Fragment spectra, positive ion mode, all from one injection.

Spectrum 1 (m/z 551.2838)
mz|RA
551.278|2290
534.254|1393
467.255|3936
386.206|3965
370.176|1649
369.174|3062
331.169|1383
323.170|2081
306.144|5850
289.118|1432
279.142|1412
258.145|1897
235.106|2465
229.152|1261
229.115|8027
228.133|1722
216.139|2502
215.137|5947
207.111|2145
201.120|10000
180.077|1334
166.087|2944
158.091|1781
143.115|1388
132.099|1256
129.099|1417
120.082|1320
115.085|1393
C25H39N6O8+; most likely C25H38N6O8 as [M+H]+. No structure assigned. (p = 0.94). tR 218 s.
Annotated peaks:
  158.091 = C6H12N3O2+
  180.077 = C10H12O3+•
  207.111 = C11H15N2O2+
  215.137 = C10H19N2O3+
  228.133 = C10H18N3O3+
  229.115 = C8H15N5O3+•
  229.152 = C11H21N2O3+
  235.106 = C12H15N2O3+
  289.118 = C16H13N6+
  323.170 = C15H23N4O4+
  369.174 = C16H25N4O6+
  386.206 = C21H28N3O4+
  534.254 = C25H36N5O8+
  551.278 = precursor

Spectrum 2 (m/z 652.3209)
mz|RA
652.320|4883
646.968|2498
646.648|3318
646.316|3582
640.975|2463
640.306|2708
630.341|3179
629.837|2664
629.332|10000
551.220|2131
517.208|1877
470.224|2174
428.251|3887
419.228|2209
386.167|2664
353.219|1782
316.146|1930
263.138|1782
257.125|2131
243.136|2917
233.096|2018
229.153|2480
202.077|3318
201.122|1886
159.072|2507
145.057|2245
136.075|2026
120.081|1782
Unassigned. tR 218 s.

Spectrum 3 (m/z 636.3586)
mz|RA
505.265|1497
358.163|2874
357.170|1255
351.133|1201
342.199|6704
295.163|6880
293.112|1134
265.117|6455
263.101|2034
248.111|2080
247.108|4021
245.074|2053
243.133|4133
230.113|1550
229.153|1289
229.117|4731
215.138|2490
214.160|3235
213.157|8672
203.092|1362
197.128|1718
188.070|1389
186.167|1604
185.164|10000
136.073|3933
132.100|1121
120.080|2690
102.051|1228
C31H50N5O9+; most likely C31H49N5O9 as [M+H]+. No structure assigned. (p = 0.94). tR 232 s.
Annotated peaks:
  120.080 = C8H10N+
  132.100 = C6H14NO2+
  185.164 = C10H21N2O+
  188.070 = C11H10NO2+
  197.128 = C10H17N2O2+
  203.092 = C10H11N4O+
  215.138 = C10H19N2O3+
  229.117 = C10H17N2O4+
  229.153 = C11H21N2O3+
  243.133 = C11H19N2O4+
  245.074 = C9H13N2O6+
  247.108 = C16H13N3+•
  248.111 = C10H18NO6+
  263.101 = C13H15N2O4+
  265.117 = C13H17N2O4+
  293.112 = C14H17N2O5+
  295.163 = C15H23N2O4+
  342.199 = C16H28N3O5+
  358.163 = C20H24NO5+

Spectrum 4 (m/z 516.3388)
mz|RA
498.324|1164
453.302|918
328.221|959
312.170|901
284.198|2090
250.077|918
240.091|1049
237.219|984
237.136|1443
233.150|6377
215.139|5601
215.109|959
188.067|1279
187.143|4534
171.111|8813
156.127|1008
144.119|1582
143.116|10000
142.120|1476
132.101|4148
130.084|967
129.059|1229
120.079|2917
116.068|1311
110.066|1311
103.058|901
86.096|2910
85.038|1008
C24H46N5O7+; most likely C24H45N5O7 as [M+H]+. No structure assigned. (p = 0.92). tR 243 s.
Annotated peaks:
  86.096 = C5H12N+
  120.079 = C8H10N+
  132.101 = C6H14NO2+
  171.111 = C8H15N2O2+
  187.143 = C9H19N2O2+
  215.139 = C13H17N3+•
  233.150 = C13H19N3O+•
  237.136 = C16H17N2+
  237.219 = C16H29O+
  240.091 = C5H14N5O6+
  250.077 = C6H12N5O6+
  328.221 = C16H30N3O4+
  453.302 = C23H41N4O5+
  498.324 = C24H44N5O6+

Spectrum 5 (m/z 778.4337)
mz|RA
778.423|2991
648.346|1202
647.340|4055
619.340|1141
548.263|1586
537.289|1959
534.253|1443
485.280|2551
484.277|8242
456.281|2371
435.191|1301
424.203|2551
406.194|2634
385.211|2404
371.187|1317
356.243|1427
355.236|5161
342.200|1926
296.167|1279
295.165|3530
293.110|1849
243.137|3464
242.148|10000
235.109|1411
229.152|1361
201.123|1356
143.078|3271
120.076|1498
C37H60N7O11+; most likely C37H59N7O11 as [M+H]+. No structure assigned. (p = 0.90). tR 246 s.
Annotated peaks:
  120.076 = C3H10N3O2+
  229.152 = C11H21N2O3+
  235.109 = C17H15O+
  242.148 = C11H20N3O3+
  243.137 = C16H19O2+
  355.236 = C22H31N2O2+
  356.243 = C20H30N5O+
  484.277 = C27H38N3O5+
  534.253 = C25H36N5O8+
  548.263 = C21H38N7O10+
  619.340 = C30H47N6O8+
  778.423 = precursor

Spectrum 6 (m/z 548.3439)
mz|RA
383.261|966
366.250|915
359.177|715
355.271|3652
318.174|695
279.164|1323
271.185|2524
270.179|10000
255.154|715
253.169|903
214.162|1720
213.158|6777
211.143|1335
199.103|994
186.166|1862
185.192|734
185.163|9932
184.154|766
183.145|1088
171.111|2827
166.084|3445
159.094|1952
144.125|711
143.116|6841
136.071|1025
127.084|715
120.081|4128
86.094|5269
C28H46N5O6+; most likely C28H45N5O6 as [M+H]+. No structure assigned. (p = 0.96). tR 254 s.
Annotated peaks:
  120.081 = C8H10N+
  136.071 = C3H10N3O3+
  143.116 = C7H15N2O+
  166.084 = C7H10N4O+•
  171.111 = C8H15N2O2+
  184.154 = C8H18N5+
  185.163 = C10H21N2O+
  199.103 = C4H15N4O5+
  211.143 = C11H19N2O2+
  213.158 = C11H21N2O2+
  253.169 = C17H21N2+
  255.154 = C9H23N2O6+
  270.179 = C13H24N3O3+
  279.164 = C10H23N4O5+
  318.174 = C12H24N5O5+
  355.271 = C23H35N2O+
  366.250 = C23H32N3O+
  383.261 = C19H35N4O4+

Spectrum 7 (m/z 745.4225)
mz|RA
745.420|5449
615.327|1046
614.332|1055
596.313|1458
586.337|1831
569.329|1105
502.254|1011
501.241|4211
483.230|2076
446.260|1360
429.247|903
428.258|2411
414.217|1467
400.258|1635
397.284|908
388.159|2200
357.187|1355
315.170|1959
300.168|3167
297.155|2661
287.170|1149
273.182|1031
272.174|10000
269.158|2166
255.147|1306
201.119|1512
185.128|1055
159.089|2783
C36H57N8O9+; most likely C36H56N8O9 as [M+H]+. No structure assigned. (p = 0.92). tR 256 s.
Annotated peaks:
  255.147 = C16H19N2O+
  272.174 = C16H22N3O+
  300.168 = C17H22N3O2+
  400.258 = C23H34N3O3+
  414.217 = C14H32N5O9+
  501.241 = C24H33N6O6+
  502.254 = C26H36N3O7+
  569.329 = C31H45N4O6+
  586.337 = C34H44N5O4+
  596.313 = C30H42N7O6+
  614.332 = C35H44N5O5+
  615.327 = C34H43N6O5+
  745.420 = precursor

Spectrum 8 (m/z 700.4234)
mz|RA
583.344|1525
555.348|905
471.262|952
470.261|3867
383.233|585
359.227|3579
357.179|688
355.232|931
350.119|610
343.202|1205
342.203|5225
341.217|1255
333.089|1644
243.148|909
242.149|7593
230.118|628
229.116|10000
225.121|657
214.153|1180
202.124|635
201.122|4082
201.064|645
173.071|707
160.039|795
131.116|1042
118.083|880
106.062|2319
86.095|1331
Composition C32H58N7O10+; not identified further. Class: Carboxylic acids and derivatives. (p = 0.96). tR 262 s.
Annotated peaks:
  86.095 = C5H12N+
  173.071 = C10H9N2O+
  201.064 = C11H9N2O2+
  201.122 = C9H17N2O3+
  214.153 = C10H20N3O2+
  229.116 = C10H17N2O4+
  242.149 = C11H20N3O3+
  243.148 = C15H19N2O+
  333.089 = C24H13O2+
  341.217 = C16H29N4O4+
  359.227 = C16H31N4O5+
  470.261 = C23H38N2O8+•

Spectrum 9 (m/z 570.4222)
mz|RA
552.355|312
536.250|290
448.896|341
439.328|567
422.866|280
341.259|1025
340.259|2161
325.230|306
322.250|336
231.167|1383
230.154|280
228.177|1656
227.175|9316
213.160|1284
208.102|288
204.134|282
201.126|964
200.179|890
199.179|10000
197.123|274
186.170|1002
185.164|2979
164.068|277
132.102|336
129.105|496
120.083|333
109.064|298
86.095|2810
C29H56N5O6+; most likely C29H55N5O6 as [M+H]+. No structure assigned. (p = 0.96). tR 271 s.
Annotated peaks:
  185.164 = C10H21N2O+
  186.170 = C8H20N5+
  199.179 = C11H23N2O+
  201.126 = C14H17O+
  227.175 = C12H23N2O2+
  439.328 = C28H43N2O2+

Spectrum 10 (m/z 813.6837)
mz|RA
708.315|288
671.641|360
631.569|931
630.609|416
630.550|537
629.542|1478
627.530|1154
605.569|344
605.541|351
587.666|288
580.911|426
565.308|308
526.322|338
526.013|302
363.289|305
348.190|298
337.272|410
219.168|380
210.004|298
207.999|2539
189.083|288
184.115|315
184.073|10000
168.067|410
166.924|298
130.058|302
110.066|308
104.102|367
Level 3: SM 42:2;O2 | C47H93N2O6P | [M+H]+. tR 379 s.
Annotated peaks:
  207.999 = C5H7NO6P+
  337.272 = C21H37O3+

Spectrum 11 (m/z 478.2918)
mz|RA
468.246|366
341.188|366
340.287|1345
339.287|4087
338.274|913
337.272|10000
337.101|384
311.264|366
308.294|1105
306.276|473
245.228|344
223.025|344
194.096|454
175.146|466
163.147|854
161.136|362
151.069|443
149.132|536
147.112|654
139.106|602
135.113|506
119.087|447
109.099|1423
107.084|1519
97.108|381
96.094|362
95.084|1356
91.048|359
[M+H]+ of LPE 18:2, C23H44NO7P (rule-based lipid annotation). tR 381 s.
Annotated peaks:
  107.084 = C8H11+
  149.132 = C11H17+
  163.147 = C12H19+
  194.096 = C14H12N+
  306.276 = C20H36NO+
  308.294 = C20H38NO+
  337.272 = C21H37O3+
  339.287 = C21H39O3+

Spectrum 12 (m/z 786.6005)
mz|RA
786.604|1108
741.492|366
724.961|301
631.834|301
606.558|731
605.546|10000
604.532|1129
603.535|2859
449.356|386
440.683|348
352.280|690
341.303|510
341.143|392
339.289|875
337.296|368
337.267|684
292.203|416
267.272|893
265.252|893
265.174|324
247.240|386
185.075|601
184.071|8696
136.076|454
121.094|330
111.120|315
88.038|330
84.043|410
Lipid: PC 36:2 (C44H84NO8P, [M+H]+). tR 382 s.
Annotated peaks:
  265.252 = C18H33O+
  341.303 = C21H41O3+
  603.535 = C42H69NO+•
  605.546 = C39H73O4+
  786.604 = precursor

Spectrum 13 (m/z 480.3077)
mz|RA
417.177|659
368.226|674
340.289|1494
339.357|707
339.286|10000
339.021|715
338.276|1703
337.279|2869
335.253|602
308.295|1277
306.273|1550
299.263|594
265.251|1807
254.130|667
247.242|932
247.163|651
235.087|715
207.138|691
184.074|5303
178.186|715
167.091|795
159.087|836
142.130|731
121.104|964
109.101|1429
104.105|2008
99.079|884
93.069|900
Composition C23H47NO7P+; not identified further. Class: Glycerophospholipids. (p = 0.99). tR 386 s.
Annotated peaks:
  93.069 = C7H9+
  109.101 = C8H13+
  247.242 = C18H31+
  265.251 = C18H33O+
  339.286 = C21H39O3+

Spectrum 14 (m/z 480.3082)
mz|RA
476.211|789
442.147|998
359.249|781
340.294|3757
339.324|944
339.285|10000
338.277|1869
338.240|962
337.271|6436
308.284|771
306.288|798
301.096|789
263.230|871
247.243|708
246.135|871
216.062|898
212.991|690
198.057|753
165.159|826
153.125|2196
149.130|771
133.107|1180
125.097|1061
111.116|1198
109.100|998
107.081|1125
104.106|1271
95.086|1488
Lipid: LPE 18:1 (C23H46NO7P, [M+H]+). tR 387 s.
Annotated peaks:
  109.100 = C8H13+
  111.116 = C8H15+
  216.062 = C5H15NO6P+
  337.271 = C21H37O3+
  339.285 = C21H39O3+
  339.324 = C22H43O2+

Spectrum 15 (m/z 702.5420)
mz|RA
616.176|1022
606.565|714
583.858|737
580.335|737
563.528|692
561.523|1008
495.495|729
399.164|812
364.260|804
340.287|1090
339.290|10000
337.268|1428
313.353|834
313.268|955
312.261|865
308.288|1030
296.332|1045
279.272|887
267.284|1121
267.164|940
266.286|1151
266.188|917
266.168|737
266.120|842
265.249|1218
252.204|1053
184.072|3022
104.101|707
Composition C39H77NO7P+; not identified further. Class: Glycerophospholipids. (p = 0.99). tR 387 s.
Annotated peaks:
  266.188 = C19H24N+
  339.290 = C24H37N+•
  561.523 = C37H69O3+

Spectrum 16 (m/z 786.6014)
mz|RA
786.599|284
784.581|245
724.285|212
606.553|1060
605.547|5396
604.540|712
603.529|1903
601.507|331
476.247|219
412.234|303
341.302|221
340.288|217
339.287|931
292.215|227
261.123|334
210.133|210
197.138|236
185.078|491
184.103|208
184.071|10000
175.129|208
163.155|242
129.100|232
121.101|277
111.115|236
Level 3: PC 36:2 | C44H84NO8P | [M+H]+. tR 389 s.
Annotated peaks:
  339.287 = C21H39O3+
  603.529 = C39H71O4+
  605.547 = C39H73O4+
  786.599 = precursor

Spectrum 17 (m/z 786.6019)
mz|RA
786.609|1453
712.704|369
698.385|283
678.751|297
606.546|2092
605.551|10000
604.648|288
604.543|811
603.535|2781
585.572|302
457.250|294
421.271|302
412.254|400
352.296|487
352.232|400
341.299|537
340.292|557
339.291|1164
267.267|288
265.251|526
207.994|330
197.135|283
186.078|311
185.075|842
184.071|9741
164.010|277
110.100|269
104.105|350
PC 36:2, C44H84NO8P, [M+H]+; phosphatidylcholine by its class-specific fragments. tR 390 s.
Annotated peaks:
  265.251 = C18H33O+
  339.291 = C24H37N+•
  603.535 = C42H69NO+•
  604.543 = C42H70NO+
  605.551 = C42H71NO+•

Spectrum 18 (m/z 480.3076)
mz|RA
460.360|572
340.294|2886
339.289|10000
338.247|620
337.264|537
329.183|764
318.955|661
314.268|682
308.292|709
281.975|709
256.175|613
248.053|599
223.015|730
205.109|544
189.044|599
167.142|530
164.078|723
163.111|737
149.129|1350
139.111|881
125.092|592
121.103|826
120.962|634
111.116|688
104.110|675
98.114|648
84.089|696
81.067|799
lysophosphatidylethanolamine; LPE 18:1; C23H46NO7P; [M+H]+. tR 396 s.
Annotated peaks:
  111.116 = C8H15+
  139.111 = C9H15O+
  163.111 = C11H15O+
  167.142 = C11H19O+
  308.292 = C20H38NO+
  314.268 = C18H36NO3+

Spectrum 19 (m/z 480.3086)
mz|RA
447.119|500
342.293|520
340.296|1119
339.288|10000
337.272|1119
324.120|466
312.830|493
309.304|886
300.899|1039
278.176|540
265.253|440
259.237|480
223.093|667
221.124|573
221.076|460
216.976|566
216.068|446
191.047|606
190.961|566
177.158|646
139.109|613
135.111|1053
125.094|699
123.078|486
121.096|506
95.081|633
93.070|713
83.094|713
[M+H]+ of LPE 18:1, C23H46NO7P (rule-based lipid annotation). Double-bond position and branching are not determined. tR 397 s.
Annotated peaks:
  93.070 = C7H9+
  324.120 = C12H23NO7P+
  337.272 = C21H37O3+
  339.288 = C21H39O3+

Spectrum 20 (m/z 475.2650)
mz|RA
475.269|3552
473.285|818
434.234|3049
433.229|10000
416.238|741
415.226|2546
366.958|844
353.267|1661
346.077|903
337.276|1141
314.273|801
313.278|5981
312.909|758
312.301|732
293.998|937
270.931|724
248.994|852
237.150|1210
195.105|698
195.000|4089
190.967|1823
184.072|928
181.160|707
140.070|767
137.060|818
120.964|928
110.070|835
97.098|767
No annotation. tR 400 s.

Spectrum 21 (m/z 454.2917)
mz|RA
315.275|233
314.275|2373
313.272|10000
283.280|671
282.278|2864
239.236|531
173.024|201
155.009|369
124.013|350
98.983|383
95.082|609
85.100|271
LPE 16:0, C21H44NO7P, [M+H]+; lysophosphatidylethanolamine by its class-specific fragments. tR 401 s.
Annotated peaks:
  239.236 = C16H31O+
  282.278 = C18H36NO+
  313.272 = C19H37O3+

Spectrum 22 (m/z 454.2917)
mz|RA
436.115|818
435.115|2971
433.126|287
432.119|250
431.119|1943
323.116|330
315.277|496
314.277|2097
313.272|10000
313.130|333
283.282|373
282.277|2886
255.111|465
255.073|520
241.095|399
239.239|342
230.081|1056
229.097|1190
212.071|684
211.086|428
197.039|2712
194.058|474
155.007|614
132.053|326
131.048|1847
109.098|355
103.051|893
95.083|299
Fragments are those of a lysophosphatidylethanolamine. Mass fits LPE 16:0, C21H44NO7P, as [M+H]+. tR 402 s.
Annotated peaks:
  131.048 = C9H7O+
  229.097 = C11H18O3P+
  282.277 = C18H36NO+
  313.272 = C19H37O3+

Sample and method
Organism: Homo sapiens
MS platform: maXis
Preparation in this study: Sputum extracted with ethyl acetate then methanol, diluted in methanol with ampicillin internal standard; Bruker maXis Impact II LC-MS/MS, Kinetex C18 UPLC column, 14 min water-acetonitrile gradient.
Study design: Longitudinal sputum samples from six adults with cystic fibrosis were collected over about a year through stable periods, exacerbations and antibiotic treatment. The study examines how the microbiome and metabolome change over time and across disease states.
Sample: method: Bruker maXis Impact II, C18 reversed-phase LC-MS/MS; clinical group: cystic fibrosis; extract: ethyl acetate and methanol; material: sputum
Study: Longitudinal CF Sputum Samples
Tags: Cystic Fibrosis
Accession: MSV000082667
